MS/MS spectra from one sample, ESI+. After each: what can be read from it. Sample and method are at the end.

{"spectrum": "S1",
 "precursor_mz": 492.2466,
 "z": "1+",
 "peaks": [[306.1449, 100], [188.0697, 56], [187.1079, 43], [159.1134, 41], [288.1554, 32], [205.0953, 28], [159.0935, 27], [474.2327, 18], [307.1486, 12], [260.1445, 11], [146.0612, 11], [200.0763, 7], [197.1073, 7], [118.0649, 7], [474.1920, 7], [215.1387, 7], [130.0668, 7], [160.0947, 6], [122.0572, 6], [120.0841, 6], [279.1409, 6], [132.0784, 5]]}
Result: Ion C23H34N5O7+, likely [M+H]+ of C23H33N5O7; structure open. Estimated probability 0.95. Eluted at 2.5 min.
Peak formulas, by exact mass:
- m/z 118.0649 C8H8N+
- m/z 146.0612 C9H8NO+
- m/z 159.1134 C7H15N2O2+
- m/z 187.1079 C8H15N2O3+
- m/z 188.0697 C11H10NO2+
- m/z 197.1073 C13H13N2+
- m/z 200.0763 C5H14NO7+
- m/z 215.1387 C10H19N2O3+
- m/z 260.1445 C19H18N+
- m/z 288.1554 C12H22N3O5+
- m/z 306.1449 C15H20N3O4+
- m/z 474.2327 C23H32N5O6+
Candidates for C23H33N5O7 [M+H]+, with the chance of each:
- CC(C)C(NC(=O)C(N)CO)C(=O)NC(C(=O)NC(Cc1c[nH]c2ccccc12)C(=O)O)C(C)O (in silico) (0.18)
- none of these (0.82)

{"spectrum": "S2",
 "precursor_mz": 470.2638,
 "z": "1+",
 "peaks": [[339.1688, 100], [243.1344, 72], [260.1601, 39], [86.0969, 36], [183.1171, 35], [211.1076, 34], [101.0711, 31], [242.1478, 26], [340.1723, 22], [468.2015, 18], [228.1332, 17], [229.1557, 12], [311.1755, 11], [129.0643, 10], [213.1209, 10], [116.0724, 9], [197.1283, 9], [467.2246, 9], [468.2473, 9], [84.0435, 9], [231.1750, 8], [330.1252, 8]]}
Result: Ion C21H36N5O7+, likely [M+H]+ of C21H35N5O7; structure open. Estimated probability 0.93. Eluted at 2.6 min.
Peak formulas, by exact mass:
- m/z 84.0435 C4H6NO+
- m/z 86.0969 C5H12N+
- m/z 101.0711 C4H9N2O+
- m/z 183.1171 C14H15+
- m/z 197.1283 C10H17N2O2+
- m/z 211.1076 C10H15N2O3+
- m/z 213.1209 C5H17N4O5+
- m/z 228.1332 C10H18N3O3+
- m/z 229.1557 C11H21N2O3+
- m/z 231.1750 C16H23O+
- m/z 243.1344 C11H19N2O4+
- m/z 260.1601 C11H22N3O4+
- m/z 311.1755 C19H23N2O2+
Candidates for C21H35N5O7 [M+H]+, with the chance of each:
- CC(C)CC(NC(=O)C(CCC(N)=O)NC(=O)C(NC(=O)C1CCC(=O)N1)C(C)C)C(=O)O (in silico) (0.12)
- CCC(C)C(NC(=O)C(CCC(N)=O)NC(=O)C(NC(=O)C1CCC(=O)N1)C(C)C)C(=O)O (in silico) (0.07)
- none of these (0.81)

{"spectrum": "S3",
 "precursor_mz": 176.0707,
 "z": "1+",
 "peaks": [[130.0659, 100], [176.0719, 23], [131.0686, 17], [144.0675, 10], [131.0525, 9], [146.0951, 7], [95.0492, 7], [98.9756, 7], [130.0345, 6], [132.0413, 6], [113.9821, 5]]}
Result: Ion C10H10NO2+, likely [M+H]+ of C10H9NO2; structure open. Estimated probability 0.99. Eluted at 2.7 min.
Peak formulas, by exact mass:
- m/z 95.0492 C6H7O+
- m/z 130.0659 C9H8N+
- m/z 176.0719 C10H10NO2+ (precursor)
Candidates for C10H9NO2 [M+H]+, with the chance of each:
- Indole-3-acetic acid, O=C(O)Cc1c[nH]c2ccccc12 (0.15)
- none of these (0.85)

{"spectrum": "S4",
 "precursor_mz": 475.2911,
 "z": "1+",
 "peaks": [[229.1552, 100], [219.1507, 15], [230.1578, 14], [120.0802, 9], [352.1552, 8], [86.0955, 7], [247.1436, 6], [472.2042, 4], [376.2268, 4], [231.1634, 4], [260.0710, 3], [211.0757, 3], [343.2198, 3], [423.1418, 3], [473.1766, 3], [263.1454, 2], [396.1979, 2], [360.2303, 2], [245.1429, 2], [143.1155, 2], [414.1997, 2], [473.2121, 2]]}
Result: Ion C25H39N4O5+, likely [M+H]+ of C25H38N4O5; structure open. Estimated probability 0.94. Eluted at 2.7 min.
Peak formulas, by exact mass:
- m/z 86.0955 C5H12N+
- m/z 120.0802 C8H10N+
- m/z 219.1507 C13H19N2O+
- m/z 229.1552 C11H21N2O3+
- m/z 247.1436 C14H19N2O2+
Candidates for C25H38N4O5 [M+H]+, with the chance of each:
- CCC(C)C(NC(=O)C1CCCN1C(=O)C(Cc1ccccc1)NC(=O)C(N)C(C)C)C(=O)O (in silico) (0.12)
- CC(C)CC(NC(=O)C1CCCN1C(=O)C(Cc1ccccc1)NC(=O)C(N)C(C)C)C(=O)O (in silico) (0.05)
- none of these (0.83)

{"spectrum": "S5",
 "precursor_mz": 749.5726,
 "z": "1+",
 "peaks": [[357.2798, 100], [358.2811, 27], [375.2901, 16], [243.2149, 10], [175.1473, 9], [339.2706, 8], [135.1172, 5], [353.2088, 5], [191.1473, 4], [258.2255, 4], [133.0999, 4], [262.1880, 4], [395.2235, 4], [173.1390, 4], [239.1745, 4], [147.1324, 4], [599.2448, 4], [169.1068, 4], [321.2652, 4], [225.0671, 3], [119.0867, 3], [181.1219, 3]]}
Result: Ion formula C48H77O6+; adduct and structure open. Estimated probability 0.97. Eluted at 3.8 min.
Peak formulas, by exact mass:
- m/z 135.1172 C10H15+
- m/z 175.1473 C13H19+
- m/z 339.2706 C24H35O+
- m/z 353.2088 C23H29O3+
- m/z 357.2798 C24H37O2+
- m/z 375.2901 C24H39O3+

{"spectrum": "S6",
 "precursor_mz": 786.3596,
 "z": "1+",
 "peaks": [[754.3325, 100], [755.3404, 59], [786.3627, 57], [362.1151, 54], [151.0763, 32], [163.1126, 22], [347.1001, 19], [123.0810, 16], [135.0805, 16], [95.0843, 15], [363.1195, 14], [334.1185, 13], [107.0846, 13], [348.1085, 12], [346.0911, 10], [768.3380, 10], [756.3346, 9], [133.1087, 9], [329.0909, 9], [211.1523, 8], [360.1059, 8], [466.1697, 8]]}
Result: Rifaximin, COC1C=COC2(C)Oc3c(C)c(O)c4c(O)c(c5c(nc6cc(C)ccn65)c4c3C2=O)NC(=O)C(C)=CC=CC(C)C(O)C(C)C(O)C(C)C(OC(C)=O)C1C or a close isomer (C43H51N3O11, [M+H]+). Estimated probability 0.90. Eluted at 3.9 min.
Peak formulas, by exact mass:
- m/z 107.0846 C8H11+
- m/z 123.0810 C8H11O+
- m/z 135.0805 C9H11O+
- m/z 151.0763 C9H11O2+
- m/z 163.1126 C11H15O+
- m/z 329.0909 C20H13N2O3+
- m/z 334.1185 C19H16N3O3+
- m/z 346.0911 C17H16NO7+
- m/z 347.1001 C17H17NO7+•
- m/z 348.1085 C17H18NO7+
- m/z 466.1697 C22H28NO10+
- m/z 754.3325 C42H48N3O10+
- m/z 755.3404 C42H49N3O10+•
- m/z 786.3627 C43H52N3O11+ (precursor)
Candidates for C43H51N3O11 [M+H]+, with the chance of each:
- Rifaximin, COC1C=COC2(C)Oc3c(C)c(O)c4c(O)c(c5c(nc6cc(C)ccn65)c4c3C2=O)NC(=O)C(C)=CC=CC(C)C(O)C(C)C(O)C(C)C(OC(C)=O)C1C (0.50)
- COC1C=COC2(C)Oc3c(C)c(O)c4c(c3C2=O)C(N)=C(Nc2ccccc2)C(=NC(=O)C(C)=CC=CC(C)C(O)C(C)C(O)C(C)C(OC(C)=O)C1C)C4=O (0.13)
- CCc1ccn2c(c1)nc1c3c4c5cc(O)c3c(O)c(c12)NC(=O)C(C)=CC=CC(C)C(O)C(C)C(O)C(C)C(OC(C)=O)C(C)C(OC)C=COC(C)(O5)C4=O (0.05)
- none of these (0.32)

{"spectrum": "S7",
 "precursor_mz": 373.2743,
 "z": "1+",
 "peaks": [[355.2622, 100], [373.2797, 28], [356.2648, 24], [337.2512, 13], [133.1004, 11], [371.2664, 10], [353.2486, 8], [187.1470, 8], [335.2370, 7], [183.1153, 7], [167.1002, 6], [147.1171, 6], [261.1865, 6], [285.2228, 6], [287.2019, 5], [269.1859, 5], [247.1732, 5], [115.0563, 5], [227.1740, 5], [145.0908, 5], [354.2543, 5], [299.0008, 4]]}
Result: Ion formula C24H37O3+; adduct and structure open. Estimated probability 0.99. Eluted at 4.0 min.
Peak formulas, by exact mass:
- m/z 133.1004 C10H13+
- m/z 147.1171 C11H15+
- m/z 187.1470 C14H19+
- m/z 261.1865 C17H25O2+
- m/z 285.2228 C20H29O+
- m/z 287.2019 C19H27O2+
- m/z 337.2512 C24H33O+
- m/z 355.2622 C24H35O2+

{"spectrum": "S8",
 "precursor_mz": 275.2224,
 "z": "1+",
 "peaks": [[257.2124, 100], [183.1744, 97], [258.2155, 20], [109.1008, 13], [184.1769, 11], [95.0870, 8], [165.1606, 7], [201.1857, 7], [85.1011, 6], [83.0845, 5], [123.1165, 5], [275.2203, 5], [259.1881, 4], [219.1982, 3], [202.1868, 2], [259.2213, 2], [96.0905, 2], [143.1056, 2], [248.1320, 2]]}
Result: [M+H]+ of MG 12:0, C15H30O4. Estimated probability 0.92. Eluted at 4.6 min.
Peak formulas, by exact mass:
- m/z 83.0845 C6H11+
- m/z 85.1011 C6H13+
- m/z 109.1008 C8H13+
- m/z 123.1165 C9H15+
- m/z 183.1744 C12H23O+
- m/z 201.1857 C12H25O2+
- m/z 257.2124 C15H29O3+
- m/z 275.2203 C15H31O4+ (precursor)

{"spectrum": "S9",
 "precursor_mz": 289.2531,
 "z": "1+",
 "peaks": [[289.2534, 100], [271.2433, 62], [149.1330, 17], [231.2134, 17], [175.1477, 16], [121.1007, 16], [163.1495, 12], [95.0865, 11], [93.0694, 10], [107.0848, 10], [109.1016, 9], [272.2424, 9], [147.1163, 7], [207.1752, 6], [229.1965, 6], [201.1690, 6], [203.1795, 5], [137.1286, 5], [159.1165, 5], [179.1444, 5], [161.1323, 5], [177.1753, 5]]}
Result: Ion formula C20H33O+; adduct and structure open. Estimated probability 1.00. Eluted at 4.9 min.
Peak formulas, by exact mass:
- m/z 93.0694 C7H9+
- m/z 95.0865 C7H11+
- m/z 107.0848 C8H11+
- m/z 109.1016 C8H13+
- m/z 121.1007 C9H13+
- m/z 147.1163 C11H15+
- m/z 149.1330 C11H17+
- m/z 159.1165 C12H15+
- m/z 161.1323 C12H17+
- m/z 175.1477 C13H19+
- m/z 203.1795 C15H23+
- m/z 207.1752 C14H23O+
- m/z 229.1965 C17H25+
- m/z 271.2433 C20H31+
- m/z 289.2534 C20H33O+ (precursor)

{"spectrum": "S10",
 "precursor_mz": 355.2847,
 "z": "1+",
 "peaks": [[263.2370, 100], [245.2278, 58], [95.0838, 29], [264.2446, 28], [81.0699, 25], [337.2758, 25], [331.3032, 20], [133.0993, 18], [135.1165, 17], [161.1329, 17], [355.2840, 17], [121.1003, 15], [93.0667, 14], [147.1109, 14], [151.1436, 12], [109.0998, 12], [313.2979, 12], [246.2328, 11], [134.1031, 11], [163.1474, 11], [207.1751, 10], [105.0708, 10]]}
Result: Tentative: MG 18:2 (C21H38O4, [M+H]+). Double-bond position and branching are not determined. Eluted at 6.0 min.
Peak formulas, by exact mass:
- m/z 81.0699 C6H9+
- m/z 105.0708 C8H9+
- m/z 121.1003 C9H13+
- m/z 135.1165 C10H15+
- m/z 161.1329 C12H17+
- m/z 163.1474 C12H19+
- m/z 207.1751 C14H23O+
- m/z 245.2278 C18H29+
- m/z 263.2370 C18H31O+
- m/z 337.2758 C21H37O3+
- m/z 355.2840 C21H39O4+ (precursor)
